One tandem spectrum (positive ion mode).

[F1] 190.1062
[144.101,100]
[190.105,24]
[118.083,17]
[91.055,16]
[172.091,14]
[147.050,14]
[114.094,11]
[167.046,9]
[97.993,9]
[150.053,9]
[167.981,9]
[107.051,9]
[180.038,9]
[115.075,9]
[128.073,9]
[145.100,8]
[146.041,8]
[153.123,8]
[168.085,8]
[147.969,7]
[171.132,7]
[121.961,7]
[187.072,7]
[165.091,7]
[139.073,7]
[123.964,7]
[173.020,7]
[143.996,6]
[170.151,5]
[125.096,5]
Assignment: The ion is C8H16NO4+. Likely class: Carboxylic acids and derivatives. Confidence 0.99. Retention time: 2.2 min.
Peak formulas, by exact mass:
91.055 = C7H7+
115.075 = C6H11O2+
144.101 = C7H14NO2+
190.105 = precursor

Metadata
Organism or sample type: Homo sapiens
Mass spectrometer: maXis
Study design: Forensic study of skin chemistry from swabs of volunteers' hands (fingers and palm) and of their personal objects such as phones, keys and wallets. Samples come from many healthy volunteers, analysed by LC-MS/MS.
Extract: ethanol-water (1:1)
Method: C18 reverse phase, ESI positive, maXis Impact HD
Material: skin swab, pinky finger
Clinical group: healthy
Dataset: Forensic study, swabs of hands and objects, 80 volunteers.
Keywords: Forensic, Objects, Human habitat, Hands, Skin, Swab
